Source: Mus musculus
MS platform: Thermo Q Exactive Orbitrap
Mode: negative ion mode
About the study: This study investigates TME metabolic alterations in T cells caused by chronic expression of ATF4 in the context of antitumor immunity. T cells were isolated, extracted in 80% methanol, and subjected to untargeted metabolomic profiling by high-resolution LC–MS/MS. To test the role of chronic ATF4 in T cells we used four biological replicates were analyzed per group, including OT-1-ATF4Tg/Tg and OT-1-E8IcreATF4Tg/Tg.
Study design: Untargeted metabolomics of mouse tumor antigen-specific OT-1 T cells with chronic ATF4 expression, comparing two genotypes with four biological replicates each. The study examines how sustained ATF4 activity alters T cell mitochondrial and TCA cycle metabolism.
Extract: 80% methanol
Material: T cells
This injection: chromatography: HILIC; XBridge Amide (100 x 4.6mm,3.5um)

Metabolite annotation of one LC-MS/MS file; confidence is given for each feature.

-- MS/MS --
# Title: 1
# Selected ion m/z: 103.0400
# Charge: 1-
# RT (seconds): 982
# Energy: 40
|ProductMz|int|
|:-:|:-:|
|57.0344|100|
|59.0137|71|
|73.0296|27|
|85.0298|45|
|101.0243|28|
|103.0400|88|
The ion is C4H7O3-.
Peak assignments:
- 57.0344: C3H5O-
- 59.0137: C2H3O2-
- 73.0296: C3H5O2-
- 85.0298: C4H5O2-
- 103.0400: C4H7O3- precursor

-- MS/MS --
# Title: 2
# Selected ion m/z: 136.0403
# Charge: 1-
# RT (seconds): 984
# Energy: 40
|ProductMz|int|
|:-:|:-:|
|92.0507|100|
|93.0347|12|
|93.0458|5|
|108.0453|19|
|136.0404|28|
Likely formula C7H7NO2 ([M-H]-, ion C7H6NO2-).
Peak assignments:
- 92.0507: C6H6N-
- 93.0347: C6H5O-
- 108.0453: C6H6NO-
- 136.0404: C7H6NO2- precursor
Possible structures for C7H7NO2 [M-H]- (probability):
- 2-Aminobenzoic acid, Nc1ccccc1C(=O)O, p=5%
- N-hydroxy-N-phenylformamide, O=CN(O)c1ccccc1, p=3%
- 4-aminobenzoic acid, Nc1ccc(C(=O)O)cc1, p=3%
- not listed, p=89%

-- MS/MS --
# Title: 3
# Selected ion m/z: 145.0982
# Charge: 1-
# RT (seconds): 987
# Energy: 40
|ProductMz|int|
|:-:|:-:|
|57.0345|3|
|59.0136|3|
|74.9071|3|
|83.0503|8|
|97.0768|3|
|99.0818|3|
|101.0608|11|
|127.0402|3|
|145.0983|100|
The ion is C6H13N2O2-.
Peak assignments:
- 57.0345: C3H5O-
- 59.0136: C2H3O2-
- 83.0503: C5H7O-
- 97.0768: C5H9N2-
- 101.0608: C5H9O2-
- 145.0983: C6H13N2O2- precursor

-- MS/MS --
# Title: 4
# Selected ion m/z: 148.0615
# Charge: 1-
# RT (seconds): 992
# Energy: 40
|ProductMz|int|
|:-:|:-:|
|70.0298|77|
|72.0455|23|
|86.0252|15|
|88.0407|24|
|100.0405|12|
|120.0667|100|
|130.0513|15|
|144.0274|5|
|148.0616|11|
The ion is C5H10NO4-.
Peak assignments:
- 70.0298: C3H4NO-
- 72.0455: C3H6NO-
- 86.0252: C3H4NO2-
- 88.0407: C3H6NO2-
- 100.0405: C4H6NO2-
- 120.0667: C4H10NO3-
- 130.0513: C5H8NO3-
- 148.0616: C5H10NO4- precursor

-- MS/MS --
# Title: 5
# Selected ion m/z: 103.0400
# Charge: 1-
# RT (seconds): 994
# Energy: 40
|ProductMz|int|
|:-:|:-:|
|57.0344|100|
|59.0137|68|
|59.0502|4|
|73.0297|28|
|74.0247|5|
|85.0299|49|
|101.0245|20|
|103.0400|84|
The ion is C4H7O3-.
Peak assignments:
- 57.0344: C3H5O-
- 59.0137: C2H3O2-
- 59.0502: C3H7O-
- 73.0297: C3H5O2-
- 85.0299: C4H5O2-
- 103.0400: C4H7O3- precursor

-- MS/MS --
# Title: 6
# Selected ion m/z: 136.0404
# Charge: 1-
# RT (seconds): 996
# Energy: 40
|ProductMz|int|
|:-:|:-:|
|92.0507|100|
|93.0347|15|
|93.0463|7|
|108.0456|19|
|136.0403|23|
Likely formula C7H7NO2 ([M-H]-, ion C7H6NO2-).
Peak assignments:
- 92.0507: C6H6N-
- 93.0347: C6H5O-
- 108.0456: C6H6NO-
- 136.0403: C7H6NO2- precursor
Possible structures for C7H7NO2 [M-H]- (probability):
- 2-Aminobenzoic acid, Nc1ccccc1C(=O)O, p=5%
- N-hydroxy-N-phenylformamide, O=CN(O)c1ccccc1, p=3%
- 4-aminobenzoic acid, Nc1ccc(C(=O)O)cc1, p=3%
- not listed, p=89%

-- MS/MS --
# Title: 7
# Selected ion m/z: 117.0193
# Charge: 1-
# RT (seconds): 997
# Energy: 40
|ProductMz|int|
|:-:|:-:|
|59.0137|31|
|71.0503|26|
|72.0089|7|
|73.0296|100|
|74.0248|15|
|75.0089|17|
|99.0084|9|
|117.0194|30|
The ion is C4H5O4-.
Peak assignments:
- 59.0137: C2H3O2-
- 73.0296: C3H5O2-
- 75.0089: C2H3O3-
- 99.0084: C4H3O3-
- 117.0194: C4H5O4- precursor

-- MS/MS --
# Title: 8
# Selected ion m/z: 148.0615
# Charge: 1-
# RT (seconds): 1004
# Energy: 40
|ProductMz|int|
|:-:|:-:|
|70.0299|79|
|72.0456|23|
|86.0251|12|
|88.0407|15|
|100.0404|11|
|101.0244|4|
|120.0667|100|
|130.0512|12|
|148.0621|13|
The ion is C5H10NO4-.
Peak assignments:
- 70.0299: C3H4NO-
- 72.0456: C3H6NO-
- 86.0251: C3H4NO2-
- 88.0407: C3H6NO2-
- 100.0404: C4H6NO2-
- 101.0244: C4H5O3-
- 120.0667: C4H10NO3-
- 130.0512: C5H8NO3-
- 148.0621: C5H10NO4- precursor

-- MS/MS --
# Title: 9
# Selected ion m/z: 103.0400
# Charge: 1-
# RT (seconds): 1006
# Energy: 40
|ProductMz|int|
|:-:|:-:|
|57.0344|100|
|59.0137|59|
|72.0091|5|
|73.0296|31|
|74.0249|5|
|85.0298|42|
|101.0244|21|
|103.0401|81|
The ion is C4H7O3-.
Peak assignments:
- 57.0344: C3H5O-
- 59.0137: C2H3O2-
- 73.0296: C3H5O2-
- 85.0298: C4H5O2-
- 103.0401: C4H7O3- precursor

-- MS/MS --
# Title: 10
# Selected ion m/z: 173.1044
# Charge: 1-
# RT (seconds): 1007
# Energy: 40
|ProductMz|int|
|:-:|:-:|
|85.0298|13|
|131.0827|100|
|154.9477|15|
Likely formula C6H14N4O2 ([M-H]-, ion C6H13N4O2-). Class: Carboxylic acids and derivatives.
Peak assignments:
- 85.0298: C4H5O2-
- 131.0827: C5H11N2O2-
Possible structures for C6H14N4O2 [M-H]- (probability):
- Arginine, NC(N)=NCCCC(N)C(=O)O, p=10%
- 2-amino-4-[carbamimidoyl(methyl)amino]butanoic acid, CN(CCC(N)C(=O)O)C(=N)N, p=3%
- not listed, p=87%

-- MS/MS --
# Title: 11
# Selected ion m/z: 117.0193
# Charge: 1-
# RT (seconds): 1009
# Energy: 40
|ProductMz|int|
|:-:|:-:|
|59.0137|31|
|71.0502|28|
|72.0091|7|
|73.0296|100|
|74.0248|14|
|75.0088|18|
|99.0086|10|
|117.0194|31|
The ion is C4H5O4-.
Peak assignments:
- 59.0137: C2H3O2-
- 73.0296: C3H5O2-
- 75.0088: C2H3O3-
- 99.0086: C4H3O3-
- 117.0194: C4H5O4- precursor

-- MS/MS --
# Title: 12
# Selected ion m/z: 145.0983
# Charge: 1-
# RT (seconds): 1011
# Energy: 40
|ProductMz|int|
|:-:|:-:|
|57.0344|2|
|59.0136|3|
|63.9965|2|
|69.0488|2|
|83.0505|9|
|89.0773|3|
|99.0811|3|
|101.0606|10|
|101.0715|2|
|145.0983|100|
The ion is C6H13N2O2-.
Peak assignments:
- 57.0344: C3H5O-
- 59.0136: C2H3O2-
- 83.0505: C5H7O-
- 101.0606: C5H9O2-
- 101.0715: C4H9N2O-
- 145.0983: C6H13N2O2- precursor
